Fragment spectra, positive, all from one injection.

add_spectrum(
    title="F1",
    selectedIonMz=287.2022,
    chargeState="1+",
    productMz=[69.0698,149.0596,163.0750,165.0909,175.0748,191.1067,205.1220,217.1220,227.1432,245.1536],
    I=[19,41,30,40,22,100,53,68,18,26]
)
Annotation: The ion is C19H27O2+. (p = 0.99).
Peaks:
69.0698: C5H9+
149.0596: C9H9O2+
163.0750: C10H11O2+
165.0909: C10H13O2+
175.0748: C11H11O2+
191.1067: C12H15O2+
205.1220: C13H17O2+
217.1220: C14H17O2+
227.1432: C16H19O+
245.1536: C16H21O2+

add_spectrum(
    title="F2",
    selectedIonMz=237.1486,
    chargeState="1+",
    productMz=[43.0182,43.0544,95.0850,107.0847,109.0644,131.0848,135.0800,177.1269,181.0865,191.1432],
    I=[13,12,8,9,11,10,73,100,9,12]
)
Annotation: The ion is C14H21O3+. (p = 0.95).
Peaks:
43.0182: C2H3O+
43.0544: C3H7+
95.0850: C7H11+
107.0847: C8H11+
109.0644: C7H9O+
131.0848: C10H11+
135.0800: C9H11O+
177.1269: C12H17O+
181.0865: C10H13O3+
191.1432: C13H19O+

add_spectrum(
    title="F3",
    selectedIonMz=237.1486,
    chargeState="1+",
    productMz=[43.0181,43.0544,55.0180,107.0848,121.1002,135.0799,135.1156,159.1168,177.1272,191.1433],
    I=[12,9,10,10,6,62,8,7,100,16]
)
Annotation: The ion is C14H21O3+. (p = 0.95).
Peaks:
43.0181: C2H3O+
43.0544: C3H7+
55.0180: C3H3O+
107.0848: C8H11+
121.1002: C9H13+
135.0799: C9H11O+
159.1168: C12H15+
177.1272: C12H17O+
191.1433: C13H19O+

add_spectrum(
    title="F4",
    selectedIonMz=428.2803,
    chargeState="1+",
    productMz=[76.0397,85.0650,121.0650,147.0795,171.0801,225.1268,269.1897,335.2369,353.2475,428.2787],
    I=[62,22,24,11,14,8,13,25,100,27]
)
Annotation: Likely formula C26H37NO4 ([M+H]+, ion C26H38NO4+). (p = 0.83).
Possible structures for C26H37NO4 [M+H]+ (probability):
CC(CCC(=O)NCC(=O)O)C1CCC2C3CCC4=CC(=O)C=CC4(C)C3CCC12C (in silico): 0.16
not listed: 0.84
Peaks:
76.0397: C2H6NO2+
85.0650: C5H9O+
121.0650: C8H9O+
147.0795: C10H11O+
171.0801: C12H11O+
225.1268: C16H17O+
269.1897: C19H25O+
335.2369: C24H31O+
353.2475: C24H33O2+
428.2787: C26H38NO4+ (precursor)

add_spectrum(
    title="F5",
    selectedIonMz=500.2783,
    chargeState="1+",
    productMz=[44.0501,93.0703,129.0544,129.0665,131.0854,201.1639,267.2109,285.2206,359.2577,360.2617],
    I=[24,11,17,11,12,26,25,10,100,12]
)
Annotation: Lipid: LPE 20:5 (C25H42NO7P, [M+H]+).
Peaks:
44.0501: C2H6N+
93.0703: C7H9+
129.0544: C6H9O3+
131.0854: C10H11+
201.1639: C15H21+
267.2109: C20H27+
285.2206: C20H29O+
359.2577: C23H35O3+

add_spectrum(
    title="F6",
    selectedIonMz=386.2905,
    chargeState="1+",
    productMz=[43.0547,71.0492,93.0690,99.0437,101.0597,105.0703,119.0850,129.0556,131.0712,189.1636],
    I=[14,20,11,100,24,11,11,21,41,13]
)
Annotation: Likely formula C21H36O5 ([M+NH4]+, ion C21H40NO5+). (p = 0.92).
Peaks:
43.0547: C3H7+
71.0492: C4H7O+
93.0690: C7H9+
99.0437: C5H7O2+
101.0597: C5H9O2+
105.0703: C8H9+
119.0850: C9H11+
189.1636: C14H21+

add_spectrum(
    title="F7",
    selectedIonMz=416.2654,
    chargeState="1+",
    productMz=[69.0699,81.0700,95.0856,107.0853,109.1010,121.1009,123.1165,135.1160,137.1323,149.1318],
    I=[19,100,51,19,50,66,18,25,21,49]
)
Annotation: Likely formula C21H34O7 ([M+NH4]+, ion C21H38NO7+). (p = 0.98).
Possible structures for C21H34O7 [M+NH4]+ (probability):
CC(C)=CCCC(C)=CCCC(C)=CCOC1OC(C(=O)O)C(O)C(O)C1O: 0.17
not listed: 0.83
Peaks:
69.0699: C5H9+
81.0700: C6H9+
95.0856: C7H11+
107.0853: C8H11+
109.1010: C8H13+
121.1009: C9H13+
123.1165: C9H15+
135.1160: C10H15+
137.1323: C10H17+
149.1318: C11H17+

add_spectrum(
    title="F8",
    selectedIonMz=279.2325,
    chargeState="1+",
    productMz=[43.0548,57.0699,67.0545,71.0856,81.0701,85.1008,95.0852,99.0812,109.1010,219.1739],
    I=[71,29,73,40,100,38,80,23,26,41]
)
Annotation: The ion is C18H31O2+. (p = 1.00).
Peaks:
43.0548: C3H7+
57.0699: C4H9+
67.0545: C5H7+
71.0856: C5H11+
81.0701: C6H9+
85.1008: C6H13+
95.0852: C7H11+
99.0812: C6H11O+
109.1010: C8H13+
219.1739: C15H23O+

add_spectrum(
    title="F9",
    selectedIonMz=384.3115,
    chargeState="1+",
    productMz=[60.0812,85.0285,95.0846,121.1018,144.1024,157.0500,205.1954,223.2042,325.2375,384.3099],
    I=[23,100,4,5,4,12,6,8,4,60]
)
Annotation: Lipid: CAR 15:1 (C22H41NO4, [M+H]+).
Peaks:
60.0812: C3H10N+
85.0285: C4H5O2+
121.1018: C9H13+
144.1024: C7H14NO2+
157.0500: C7H9O4+
205.1954: C15H25+
325.2375: C19H33O4+
384.3099: C22H42NO4+ (precursor)

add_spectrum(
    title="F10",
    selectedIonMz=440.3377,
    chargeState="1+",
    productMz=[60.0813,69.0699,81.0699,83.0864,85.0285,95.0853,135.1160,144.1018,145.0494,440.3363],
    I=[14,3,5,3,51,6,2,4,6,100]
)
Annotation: Fragments are those of a acylcarnitine. Mass fits CAR 18:2;O, C25H45NO5, as [M+H]+.
Peaks:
60.0813: C3H10N+
69.0699: C5H9+
81.0699: C6H9+
83.0864: C6H11+
85.0285: C4H5O2+
95.0853: C7H11+
135.1160: C10H15+
144.1018: C7H14NO2+
145.0494: C6H9O4+
440.3363: C25H46NO5+ (precursor)

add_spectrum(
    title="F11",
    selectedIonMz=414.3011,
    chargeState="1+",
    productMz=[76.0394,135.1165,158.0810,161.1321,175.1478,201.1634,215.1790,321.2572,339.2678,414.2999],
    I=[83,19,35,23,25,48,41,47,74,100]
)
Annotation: The ion is C26H40NO3+. Likely class: Steroids and steroid derivatives. May be an in-source fragment. (p = 1.00).
Peaks:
76.0394: C2H6NO2+
135.1165: C10H15+
158.0810: C7H12NO3+
161.1321: C12H17+
175.1478: C13H19+
201.1634: C15H21+
215.1790: C16H23+
321.2572: C24H33+
339.2678: C24H35O+
414.2999: C26H40NO3+ (precursor)

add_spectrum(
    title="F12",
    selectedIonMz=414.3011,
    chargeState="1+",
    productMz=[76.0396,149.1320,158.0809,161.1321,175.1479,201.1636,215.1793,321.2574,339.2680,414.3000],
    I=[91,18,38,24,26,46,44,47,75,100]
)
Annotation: The ion is C26H40NO3+. May be an in-source fragment. (p = 1.00).
Peaks:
76.0396: C2H6NO2+
149.1320: C11H17+
158.0809: C7H12NO3+
161.1321: C12H17+
175.1479: C13H19+
201.1636: C15H21+
215.1793: C16H23+
321.2574: C24H33+
339.2680: C24H35O+
414.3000: C26H40NO3+ (precursor)

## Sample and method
Organism: Homo sapiens
Acquired on: 6545 Q-TOF LC/MS
Study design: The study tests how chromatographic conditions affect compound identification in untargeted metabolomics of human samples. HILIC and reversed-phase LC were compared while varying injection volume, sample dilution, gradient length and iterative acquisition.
Dose: 10 uL injection
Project: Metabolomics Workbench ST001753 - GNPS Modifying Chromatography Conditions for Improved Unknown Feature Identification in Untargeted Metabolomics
